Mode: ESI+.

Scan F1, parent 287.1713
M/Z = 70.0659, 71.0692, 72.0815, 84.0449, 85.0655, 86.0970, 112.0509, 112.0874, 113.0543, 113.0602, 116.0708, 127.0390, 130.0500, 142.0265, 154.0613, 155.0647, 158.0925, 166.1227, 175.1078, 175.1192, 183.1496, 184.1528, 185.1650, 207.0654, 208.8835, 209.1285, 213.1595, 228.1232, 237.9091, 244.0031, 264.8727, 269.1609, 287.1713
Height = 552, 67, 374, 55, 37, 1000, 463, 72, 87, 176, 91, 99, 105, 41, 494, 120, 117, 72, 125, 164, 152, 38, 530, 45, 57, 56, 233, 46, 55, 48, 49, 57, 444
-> Likely formula C12H22N4O4 ([M+H]+, ion C12H23N4O4+). Likely class: Carboxylic acids and derivatives. (p = 0.90). Eluted at 0.5 min.
Peak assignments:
  m/z 70.0659 C4H8N+
  m/z 72.0815 C4H10N+
  m/z 84.0449 C4H6NO+
  m/z 86.0970 C5H12N+
  m/z 112.0509 C4H6N3O+
  m/z 112.0874 C5H10N3+
  m/z 113.0602 C6H9O2+
  m/z 116.0708 C5H10NO2+
  m/z 127.0390 C6H7O3+
  m/z 130.0500 C5H8NO3+
  m/z 154.0613 C6H8N3O2+
  m/z 158.0925 C6H12N3O2+
  m/z 166.1227 C10H16NO+
  m/z 175.1078 C7H15N2O3+
  m/z 175.1192 C6H15N4O2+
  m/z 183.1496 C10H19N2O+
  m/z 185.1650 C10H21N2O+
  m/z 209.1285 C11H17N2O2+ loss of CH6N2O2
  m/z 213.1595 C11H21N2O2+ loss of CH2N2O2
  m/z 228.1232 C11H18NO4+ loss of CH5N3
  m/z 269.1609 C12H21N4O3+ loss of H2O
  m/z 287.1713 C12H23N4O4+ (precursor)

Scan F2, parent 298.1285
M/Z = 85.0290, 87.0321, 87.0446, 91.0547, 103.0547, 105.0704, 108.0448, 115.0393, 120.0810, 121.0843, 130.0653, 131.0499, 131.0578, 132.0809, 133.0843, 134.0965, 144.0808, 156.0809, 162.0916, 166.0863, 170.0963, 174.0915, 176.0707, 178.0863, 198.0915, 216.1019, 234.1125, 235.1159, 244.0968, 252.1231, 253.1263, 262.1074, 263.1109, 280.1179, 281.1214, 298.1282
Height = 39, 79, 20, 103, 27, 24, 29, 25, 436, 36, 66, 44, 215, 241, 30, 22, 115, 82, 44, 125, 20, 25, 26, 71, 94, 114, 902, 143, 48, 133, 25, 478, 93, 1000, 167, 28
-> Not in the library, but it fragments like a known compound (O=CC(NC(Cc1ccccc1)C(=O)O)C(O)C(O)C(O)CO) offset by -30.0106 = -CH2O. (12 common, 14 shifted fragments) So [M+H]+ of C14H19NO6. The formula is firmer than the structure. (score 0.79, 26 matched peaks). Eluted at 0.5 min.
Peak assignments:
  m/z 85.0290 C4H5O2+
  m/z 87.0446 C4H7O2+
  m/z 91.0547 C7H7+
  m/z 103.0547 C8H7+
  m/z 105.0704 C8H9+
  m/z 120.0810 C8H10N+
  m/z 130.0653 C9H8N+
  m/z 131.0499 C9H7O+
  m/z 132.0809 C9H10N+
  m/z 144.0808 C10H10N+
  m/z 156.0809 C11H10N+
  m/z 162.0916 C10H12NO+
  m/z 166.0863 C9H12NO2+
  m/z 170.0963 C12H12N+
  m/z 174.0915 C11H12NO+
  m/z 178.0863 C10H12NO2+
  m/z 198.0915 C13H12NO+
  m/z 216.1019 C13H14NO2+ loss of CH6O4
  m/z 234.1125 C13H16NO3+ loss of CH2O2 + H2O
  m/z 244.0968 C14H14NO3+ loss of 3 H2O
  m/z 252.1231 C13H18NO4+ loss of CH2O2
  m/z 262.1074 C14H16NO4+ loss of 2 H2O
  m/z 280.1179 C14H18NO5+ loss of H2O
  m/z 298.1282 C14H20NO6+ (precursor)

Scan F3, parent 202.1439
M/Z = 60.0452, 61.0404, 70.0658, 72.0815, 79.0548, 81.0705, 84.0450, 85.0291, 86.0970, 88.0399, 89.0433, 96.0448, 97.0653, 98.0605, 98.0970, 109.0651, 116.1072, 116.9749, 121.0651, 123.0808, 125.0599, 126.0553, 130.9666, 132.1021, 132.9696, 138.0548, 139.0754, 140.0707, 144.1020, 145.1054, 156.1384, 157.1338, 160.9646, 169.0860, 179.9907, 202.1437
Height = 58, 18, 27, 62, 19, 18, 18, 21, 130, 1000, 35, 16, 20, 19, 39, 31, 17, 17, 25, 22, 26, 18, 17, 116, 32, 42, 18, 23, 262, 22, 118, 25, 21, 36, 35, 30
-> Likely formula C10H19NO3 ([M+H]+, ion C10H20NO3+). Likely class: Carboxylic acids and derivatives. (p = 0.98). Eluted at 0.6 min.
Candidates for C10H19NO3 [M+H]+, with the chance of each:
  CC(=O)CCNC(CC(C)C)C(=O)O (in silico) 0.17
  none of these 0.83
Peak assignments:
  m/z 60.0452 C2H6NO+
  m/z 72.0815 C4H10N+
  m/z 86.0970 C5H12N+
  m/z 88.0399 C3H6NO2+
  m/z 132.1021 C6H14NO2+ loss of C4H6O
  m/z 144.1020 C7H14NO2+ loss of C3H6O
  m/z 156.1384 C9H18NO+ loss of CH2O2
  m/z 202.1437 C10H20NO3+ (precursor)

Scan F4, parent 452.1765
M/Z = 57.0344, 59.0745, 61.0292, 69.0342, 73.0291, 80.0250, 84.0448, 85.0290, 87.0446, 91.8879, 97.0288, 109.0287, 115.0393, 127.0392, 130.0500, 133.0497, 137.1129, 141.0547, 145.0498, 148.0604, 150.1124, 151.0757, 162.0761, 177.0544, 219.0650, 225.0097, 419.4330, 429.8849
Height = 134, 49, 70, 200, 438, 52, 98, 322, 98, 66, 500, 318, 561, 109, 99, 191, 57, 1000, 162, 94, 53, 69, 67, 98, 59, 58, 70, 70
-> Ion formula C18H30NO12+; adduct and structure open. Likely class: Organooxygen compounds. (p = 1.00). Eluted at 0.6 min.
Peak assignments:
  m/z 57.0344 C3H5O+
  m/z 61.0292 C2H5O2+
  m/z 69.0342 C4H5O+
  m/z 73.0291 C3H5O2+
  m/z 85.0290 C4H5O2+
  m/z 87.0446 C4H7O2+
  m/z 97.0288 C5H5O2+
  m/z 109.0287 C6H5O2+
  m/z 115.0393 C5H7O3+
  m/z 127.0392 C6H7O3+
  m/z 133.0497 C5H9O4+
  m/z 141.0547 C7H9O3+
  m/z 145.0498 C6H9O4+
  m/z 150.1124 C6H16NO3+
  m/z 151.0757 C9H11O2+
  m/z 162.0761 C6H12NO4+
  m/z 177.0544 C10H9O3+
  m/z 219.0650 C12H11O4+

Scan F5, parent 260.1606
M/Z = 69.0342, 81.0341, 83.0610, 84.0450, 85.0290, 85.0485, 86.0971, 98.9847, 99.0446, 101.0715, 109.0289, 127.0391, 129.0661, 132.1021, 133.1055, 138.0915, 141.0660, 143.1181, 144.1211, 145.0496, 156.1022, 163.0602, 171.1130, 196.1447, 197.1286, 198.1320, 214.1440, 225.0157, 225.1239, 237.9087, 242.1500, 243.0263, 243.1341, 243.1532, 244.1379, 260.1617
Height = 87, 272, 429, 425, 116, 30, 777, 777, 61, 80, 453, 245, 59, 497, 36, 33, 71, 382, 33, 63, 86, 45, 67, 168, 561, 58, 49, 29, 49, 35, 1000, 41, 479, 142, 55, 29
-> Likely formula C11H21N3O4 ([M+H]+, ion C11H22N3O4+). Likely class: Carboxylic acids and derivatives. (p = 0.99). Eluted at 0.6 min.
Candidates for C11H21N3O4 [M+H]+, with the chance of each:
  Gln-Leu, CC(C)CC(NC(=O)C(N)CCC(N)=O)C(=O)O 0.15
  none of these 0.85
Peak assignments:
  m/z 69.0342 C4H5O+
  m/z 81.0341 C5H5O+
  m/z 83.0610 C4H7N2+
  m/z 84.0450 C4H6NO+
  m/z 85.0290 C4H5O2+
  m/z 86.0971 C5H12N+
  m/z 99.0446 C5H7O2+
  m/z 101.0715 C4H9N2O+
  m/z 109.0289 C6H5O2+
  m/z 127.0391 C6H7O3+
  m/z 129.0661 C5H9N2O2+
  m/z 132.1021 C6H14NO2+
  m/z 141.0660 C6H9N2O2+
  m/z 143.1181 C7H15N2O+
  m/z 145.0496 C6H9O4+
  m/z 156.1022 C8H14NO2+
  m/z 171.1130 C8H15N2O2+ loss of C3H7NO2
  m/z 196.1447 C10H18N3O+ loss of CH2O2 + H2O
  m/z 197.1286 C10H17N2O2+ loss of CH5NO2
  m/z 225.1239 C11H17N2O3+ loss of H2O + NH3
  m/z 242.1500 C11H20N3O3+ loss of H2O
  m/z 243.1341 C11H19N2O4+ loss of NH3
  m/z 260.1617 C11H22N3O4+ (precursor)

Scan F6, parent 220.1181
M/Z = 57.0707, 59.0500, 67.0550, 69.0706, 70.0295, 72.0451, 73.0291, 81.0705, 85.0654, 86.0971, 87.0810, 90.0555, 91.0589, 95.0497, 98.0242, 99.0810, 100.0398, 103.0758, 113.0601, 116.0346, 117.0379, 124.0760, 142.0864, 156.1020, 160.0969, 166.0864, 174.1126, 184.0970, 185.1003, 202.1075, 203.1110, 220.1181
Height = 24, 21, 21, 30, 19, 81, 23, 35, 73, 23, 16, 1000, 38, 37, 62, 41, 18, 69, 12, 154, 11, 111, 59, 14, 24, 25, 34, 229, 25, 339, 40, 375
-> [M+H]+, C9H17NO5, CC(C)(CO)C(O)C(=O)NCCC(=O)O, pantothenic acid [level 2]. (Organic oxygen compounds > Organooxygen compounds). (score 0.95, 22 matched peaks). Eluted at 0.6 min.
Peak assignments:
  m/z 57.0707 C4H9+
  m/z 59.0500 C3H7O+
  m/z 67.0550 C5H7+
  m/z 69.0706 C5H9+
  m/z 70.0295 C3H4NO+
  m/z 72.0451 C3H6NO+
  m/z 73.0291 C3H5O2+
  m/z 85.0654 C5H9O+
  m/z 86.0971 C5H12N+
  m/z 87.0810 C5H11O+
  m/z 90.0555 C3H8NO2+
  m/z 95.0497 C6H7O+
  m/z 98.0242 C4H4NO2+
  m/z 100.0398 C4H6NO2+
  m/z 103.0758 C5H11O2+
  m/z 113.0601 C6H9O2+
  m/z 116.0346 C4H6NO3+
  m/z 124.0760 C7H10NO+ loss of C2H8O4
  m/z 142.0864 C7H12NO2+ loss of C2H6O3
  m/z 156.1020 C8H14NO2+ loss of CH2O2 + H2O
  m/z 160.0969 C7H14NO3+ loss of C2H4O2
  m/z 166.0864 C9H12NO2+ loss of 3 H2O
  m/z 174.1126 C8H16NO3+ loss of CH2O2
  m/z 184.0970 C9H14NO3+ loss of 2 H2O
  m/z 202.1075 C9H16NO4+ loss of H2O
  m/z 220.1181 C9H18NO5+ (precursor)

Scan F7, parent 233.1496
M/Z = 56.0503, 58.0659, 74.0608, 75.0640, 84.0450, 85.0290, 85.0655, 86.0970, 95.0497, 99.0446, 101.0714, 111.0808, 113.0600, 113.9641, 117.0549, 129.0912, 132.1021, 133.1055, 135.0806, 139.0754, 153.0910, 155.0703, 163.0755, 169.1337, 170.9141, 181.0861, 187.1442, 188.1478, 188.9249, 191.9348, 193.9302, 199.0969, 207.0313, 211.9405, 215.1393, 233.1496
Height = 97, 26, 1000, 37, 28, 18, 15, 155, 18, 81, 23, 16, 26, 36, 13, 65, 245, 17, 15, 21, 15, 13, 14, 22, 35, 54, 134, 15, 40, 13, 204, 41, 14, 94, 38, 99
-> Likely formula C10H20N2O4 ([M+H]+, ion C10H21N2O4+). Likely class: Carboxylic acids and derivatives. (p = 0.97). Eluted at 0.6 min.
Candidates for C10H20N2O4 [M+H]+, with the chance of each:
  Thr-Ile, CCC(C)C(NC(=O)C(N)C(C)O)C(=O)O 0.07
  Threonylleucine, CC(C)CC(NC(=O)C(N)C(C)O)C(=O)O 0.06
  none of these 0.87
Peak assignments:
  m/z 56.0503 C3H6N+
  m/z 74.0608 C3H8NO+
  m/z 86.0970 C5H12N+
  m/z 99.0446 C5H7O2+
  m/z 129.0912 C7H13O2+
  m/z 132.1021 C6H14NO2+
  m/z 187.1442 C9H19N2O2+ loss of CH2O2
  m/z 233.1496 C10H21N2O4+ (precursor)

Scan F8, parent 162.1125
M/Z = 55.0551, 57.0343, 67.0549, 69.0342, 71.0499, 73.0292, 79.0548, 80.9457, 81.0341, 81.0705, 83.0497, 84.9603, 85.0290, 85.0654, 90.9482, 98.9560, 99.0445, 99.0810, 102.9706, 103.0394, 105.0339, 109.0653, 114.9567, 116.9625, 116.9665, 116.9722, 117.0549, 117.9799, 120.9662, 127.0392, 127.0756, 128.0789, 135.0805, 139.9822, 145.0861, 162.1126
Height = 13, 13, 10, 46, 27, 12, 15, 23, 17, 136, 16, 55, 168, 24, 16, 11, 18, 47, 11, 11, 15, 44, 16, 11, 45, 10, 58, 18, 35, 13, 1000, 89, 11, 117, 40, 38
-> Likely formula C7H12O3 ([M+NH4]+, ion C7H16NO3+). (p = 0.96). Eluted at 0.6 min.
Peak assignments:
  m/z 69.0342 C4H5O+ loss of C3H11NO2
  m/z 81.0705 C6H9+ loss of CH7NO3
  m/z 85.0290 C4H5O2+ loss of C3H11NO
  m/z 99.0810 C6H11O+ loss of CH5NO2
  m/z 109.0653 C7H9O+ loss of 2 H2O + NH3
  m/z 117.0549 C5H9O3+ loss of C2H7N
  m/z 127.0756 C7H11O2+ loss of H2O + NH3
  m/z 145.0861 C7H13O3+ loss of NH3
  m/z 162.1126 C7H16NO3+ (precursor)

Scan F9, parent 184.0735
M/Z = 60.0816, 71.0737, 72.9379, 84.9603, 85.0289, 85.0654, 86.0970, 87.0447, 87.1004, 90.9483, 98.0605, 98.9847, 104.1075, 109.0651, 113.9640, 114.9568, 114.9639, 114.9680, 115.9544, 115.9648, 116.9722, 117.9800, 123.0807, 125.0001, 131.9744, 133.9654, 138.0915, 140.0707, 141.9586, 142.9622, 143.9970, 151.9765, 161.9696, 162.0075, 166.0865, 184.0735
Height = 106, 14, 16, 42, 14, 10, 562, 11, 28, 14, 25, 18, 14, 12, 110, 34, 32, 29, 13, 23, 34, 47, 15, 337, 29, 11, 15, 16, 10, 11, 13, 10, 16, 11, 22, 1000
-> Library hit: Phosphocholine; C5H14NO4P; [M+H]+; C[N+](C)(C)CCOP(=O)([O-])O. (Organic nitrogen compounds > Organonitrogen compounds). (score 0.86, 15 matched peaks). Eluted at 0.6 min.
Peak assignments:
  m/z 60.0816 C3H10N+ protonated trimethylamine
  m/z 86.0970 C5H12N+ loss of H3PO4
  m/z 98.9847 H4O4P+ loss of C5H11N
  m/z 125.0001 C2H6O4P+ loss of C3H9N
  m/z 184.0735 C5H15NO4P+ (precursor)

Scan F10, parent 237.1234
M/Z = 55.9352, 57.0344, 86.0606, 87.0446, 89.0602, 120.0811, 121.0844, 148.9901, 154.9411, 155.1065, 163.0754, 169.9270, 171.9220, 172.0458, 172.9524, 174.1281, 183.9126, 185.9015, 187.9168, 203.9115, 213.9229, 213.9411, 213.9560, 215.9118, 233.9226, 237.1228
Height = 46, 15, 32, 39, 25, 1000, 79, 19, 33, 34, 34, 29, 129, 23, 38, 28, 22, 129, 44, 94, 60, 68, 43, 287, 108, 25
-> Likely formula C12H16N2O3 ([M+H]+, ion C12H17N2O3+). Likely class: Carboxylic acids and derivatives. (p = 0.97). Eluted at 0.6 min.
Peak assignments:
  m/z 120.0811 C8H10N+
  m/z 237.1228 C12H17N2O3+ (precursor)

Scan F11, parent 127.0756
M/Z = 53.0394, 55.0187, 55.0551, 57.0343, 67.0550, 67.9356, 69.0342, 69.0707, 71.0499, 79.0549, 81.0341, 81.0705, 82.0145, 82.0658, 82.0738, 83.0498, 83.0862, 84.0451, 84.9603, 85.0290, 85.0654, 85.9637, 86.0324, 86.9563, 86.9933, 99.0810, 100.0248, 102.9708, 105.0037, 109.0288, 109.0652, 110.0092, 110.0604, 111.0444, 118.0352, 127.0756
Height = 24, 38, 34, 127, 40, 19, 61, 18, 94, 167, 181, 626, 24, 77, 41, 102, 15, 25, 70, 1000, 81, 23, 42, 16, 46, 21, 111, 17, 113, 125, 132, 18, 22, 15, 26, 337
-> Ion formula C7H11O2+; adduct and structure open. (p = 1.00). Eluted at 0.7 min.
Peak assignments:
  m/z 57.0343 C3H5O+ loss of C4H6O
  m/z 69.0342 C4H5O+ loss of C3H6O
  m/z 71.0499 C4H7O+ loss of C3H4O
  m/z 79.0549 C6H7+ loss of CH4O2
  m/z 81.0341 C5H5O+ loss of C2H6O
  m/z 81.0705 C6H9+ loss of CH2O2
  m/z 83.0498 C5H7O+ loss of C2H4O
  m/z 85.0290 C4H5O2+ loss of C3H6
  m/z 85.0654 C5H9O+ loss of C2H2O
  m/z 109.0652 C7H9O+ loss of H2O
  m/z 127.0756 C7H11O2+ (precursor)

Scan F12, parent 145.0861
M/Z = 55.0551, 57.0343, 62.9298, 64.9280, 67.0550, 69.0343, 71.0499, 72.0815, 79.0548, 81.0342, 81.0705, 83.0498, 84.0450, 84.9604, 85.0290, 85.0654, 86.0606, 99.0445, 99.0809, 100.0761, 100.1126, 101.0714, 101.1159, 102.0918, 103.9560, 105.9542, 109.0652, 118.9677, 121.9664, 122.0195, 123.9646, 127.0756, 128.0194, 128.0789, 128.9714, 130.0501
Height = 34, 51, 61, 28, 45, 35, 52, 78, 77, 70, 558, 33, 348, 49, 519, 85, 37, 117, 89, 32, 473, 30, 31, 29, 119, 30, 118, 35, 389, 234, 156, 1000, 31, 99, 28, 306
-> Likely formula C7H12O3 ([M+H]+, ion C7H13O3+). (p = 0.97). Eluted at 0.7 min.
Peak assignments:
  m/z 57.0343 C3H5O+ loss of C4H8O2
  m/z 67.0550 C5H7+ loss of C2H6O3
  m/z 71.0499 C4H7O+ loss of C3H6O2
  m/z 79.0548 C6H7+ loss of CH6O3
  m/z 81.0342 C5H5O+ loss of C2H8O2
  m/z 81.0705 C6H9+ loss of CH2O2 + H2O
  m/z 85.0290 C4H5O2+ loss of C3H8O
  m/z 85.0654 C5H9O+ loss of C2H4O2
  m/z 99.0445 C5H7O2+ loss of C2H6O
  m/z 99.0809 C6H11O+ loss of CH2O2
  m/z 109.0652 C7H9O+ loss of 2 H2O
  m/z 127.0756 C7H11O2+ loss of H2O

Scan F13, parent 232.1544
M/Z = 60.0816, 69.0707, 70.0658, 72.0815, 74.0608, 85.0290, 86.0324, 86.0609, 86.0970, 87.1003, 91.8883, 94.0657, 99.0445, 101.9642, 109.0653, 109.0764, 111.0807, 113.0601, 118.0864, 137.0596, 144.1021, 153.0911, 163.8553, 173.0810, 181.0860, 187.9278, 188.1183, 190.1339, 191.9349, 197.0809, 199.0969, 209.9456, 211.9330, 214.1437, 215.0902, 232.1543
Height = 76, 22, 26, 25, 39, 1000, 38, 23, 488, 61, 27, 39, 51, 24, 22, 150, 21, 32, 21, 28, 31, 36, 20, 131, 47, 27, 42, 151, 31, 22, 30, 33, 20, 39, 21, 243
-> Level 3: CAR 4:0 | C11H21NO4 | [M+H]+. Eluted at 0.7 min.
Peak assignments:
  m/z 60.0816 C3H10N+
  m/z 85.0290 C4H5O2+
  m/z 86.0970 C5H12N+
  m/z 99.0445 C5H7O2+
  m/z 173.0810 C8H13O4+ loss of C3H9N
  m/z 232.1543 C11H22NO4+ (precursor)

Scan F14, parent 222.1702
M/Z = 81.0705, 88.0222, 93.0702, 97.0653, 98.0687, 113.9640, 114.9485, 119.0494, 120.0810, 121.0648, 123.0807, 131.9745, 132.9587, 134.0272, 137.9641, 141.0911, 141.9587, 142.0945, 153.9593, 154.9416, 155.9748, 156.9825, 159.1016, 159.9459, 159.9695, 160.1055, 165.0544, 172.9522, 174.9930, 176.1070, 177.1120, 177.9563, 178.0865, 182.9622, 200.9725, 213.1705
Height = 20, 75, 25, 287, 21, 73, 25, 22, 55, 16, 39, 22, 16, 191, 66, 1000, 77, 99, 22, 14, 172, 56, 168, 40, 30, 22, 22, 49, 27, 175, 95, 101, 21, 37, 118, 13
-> Likely formula C10H20O4 ([M+NH4]+, ion C10H24NO4+). (p = 0.98). Eluted at 0.7 min.
Peak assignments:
  m/z 97.0653 C6H9O+
  m/z 141.0911 C8H13O2+ loss of C2H11NO2
  m/z 159.1016 C8H15O3+ loss of C2H9NO
  m/z 177.1120 C8H17O4+ loss of C2H7N

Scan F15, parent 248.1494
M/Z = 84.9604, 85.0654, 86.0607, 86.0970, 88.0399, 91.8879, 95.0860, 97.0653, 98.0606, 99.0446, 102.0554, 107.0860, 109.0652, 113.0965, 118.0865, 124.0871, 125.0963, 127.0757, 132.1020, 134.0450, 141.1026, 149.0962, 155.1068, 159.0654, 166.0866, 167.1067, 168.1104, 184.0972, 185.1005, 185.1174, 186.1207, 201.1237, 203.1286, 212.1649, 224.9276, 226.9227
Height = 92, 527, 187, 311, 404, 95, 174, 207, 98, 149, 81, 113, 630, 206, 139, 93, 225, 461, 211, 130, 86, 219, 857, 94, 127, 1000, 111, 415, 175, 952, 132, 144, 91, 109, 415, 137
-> Ion formula C11H22NO5+; adduct and structure open. (p = 0.99). Eluted at 0.7 min.
Peak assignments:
  m/z 85.0654 C5H9O+
  m/z 95.0860 C7H11+
  m/z 97.0653 C6H9O+
  m/z 99.0446 C5H7O2+
  m/z 107.0860 C8H11+
  m/z 109.0652 C7H9O+
  m/z 113.0965 C7H13O+
  m/z 125.0963 C8H13O+
  m/z 127.0757 C7H11O2+
  m/z 149.0962 C10H13O+ loss of CH9NO4
  m/z 155.1068 C9H15O2+ loss of C2H7NO3
  m/z 159.0654 C7H11O4+ loss of C4H11NO
  m/z 166.0866 C9H12NO2+ loss of C2H10O3
  m/z 167.1067 C10H15O2+ loss of CH7NO3
  m/z 184.0972 C9H14NO3+ loss of C2H8O2
  m/z 185.1174 C10H17O3+ loss of CH5NO2
  m/z 203.1286 C10H19O4+ loss of CH3NO

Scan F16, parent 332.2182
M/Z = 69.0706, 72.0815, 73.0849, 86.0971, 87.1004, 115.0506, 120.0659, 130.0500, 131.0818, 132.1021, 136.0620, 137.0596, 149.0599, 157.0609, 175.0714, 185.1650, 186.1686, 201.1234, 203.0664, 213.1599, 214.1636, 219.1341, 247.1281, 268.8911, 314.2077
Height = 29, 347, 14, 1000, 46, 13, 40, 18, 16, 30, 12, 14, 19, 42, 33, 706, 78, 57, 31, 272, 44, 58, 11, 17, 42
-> Likely formula C15H29N3O5 ([M+H]+, ion C15H30N3O5+). (p = 0.98). Eluted at 0.8 min.
Candidates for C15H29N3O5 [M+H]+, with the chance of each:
  Leu-Val-Thr, CC(C)CC(N)C(=O)NC(C(=O)NC(C(=O)O)C(C)O)C(C)C 0.09
  Ile-Val-Thr, CCC(C)C(N)C(=O)NC(C(=O)NC(C(=O)O)C(C)O)C(C)C 0.03
  none of these 0.88
Peak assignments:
  m/z 72.0815 C4H10N+
  m/z 86.0971 C5H12N+
  m/z 120.0659 C4H10NO3+
  m/z 157.0609 C6H9N2O3+
  m/z 185.1650 C10H21N2O+
  m/z 201.1234 C9H17N2O3+
  m/z 213.1599 C11H21N2O2+
  m/z 219.1341 C9H19N2O4+
  m/z 314.2077 C15H28N3O4+ loss of H2O

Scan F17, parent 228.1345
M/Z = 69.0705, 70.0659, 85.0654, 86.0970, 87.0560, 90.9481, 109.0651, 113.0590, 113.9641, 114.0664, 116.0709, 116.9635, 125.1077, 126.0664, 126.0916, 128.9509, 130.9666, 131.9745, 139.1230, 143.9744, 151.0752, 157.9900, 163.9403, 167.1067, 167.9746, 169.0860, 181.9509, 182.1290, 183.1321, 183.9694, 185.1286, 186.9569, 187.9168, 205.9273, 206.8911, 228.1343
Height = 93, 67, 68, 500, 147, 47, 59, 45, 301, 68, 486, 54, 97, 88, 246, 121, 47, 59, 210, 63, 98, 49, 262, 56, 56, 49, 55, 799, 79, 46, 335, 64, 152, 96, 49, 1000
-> Likely formula C10H17N3O3 ([M+H]+, ion C10H18N3O3+). Likely class: Carboxylic acids and derivatives. (p = 0.93). Eluted at 0.8 min.
Peak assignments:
  m/z 69.0705 C5H9+
  m/z 70.0659 C4H8N+
  m/z 85.0654 C5H9O+
  m/z 86.0970 C5H12N+
  m/z 87.0560 C3H7N2O+
  m/z 109.0651 C7H9O+
  m/z 114.0664 C4H8N3O+
  m/z 116.0709 C5H10NO2+
  m/z 125.1077 C7H13N2+
  m/z 126.0664 C5H8N3O+
  m/z 126.0916 C7H12NO+
  m/z 139.1230 C8H15N2+ loss of C2H3NO3
  m/z 151.0752 C9H11O2+ loss of CH7N3O
  m/z 169.0860 C9H13O3+ loss of CH5N3
  m/z 182.1290 C9H16N3O+ loss of CH2O2
  m/z 185.1286 C9H17N2O2+ loss of HNCO
  m/z 228.1343 C10H18N3O3+ (precursor)

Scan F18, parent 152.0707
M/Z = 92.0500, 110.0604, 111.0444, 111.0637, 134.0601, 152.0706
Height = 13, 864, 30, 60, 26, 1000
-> Ion formula C8H10NO2+; adduct and structure open. (p = 1.00). Eluted at 0.8 min.
Peak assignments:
  m/z 110.0604 C6H8NO+ loss of C2H2O
  m/z 152.0706 C8H10NO2+ (precursor)

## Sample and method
Sample origin: Homo sapiens
MS platform: Q Exactive
Study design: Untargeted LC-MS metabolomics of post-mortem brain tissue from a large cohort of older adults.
Material: brain tissue
Title: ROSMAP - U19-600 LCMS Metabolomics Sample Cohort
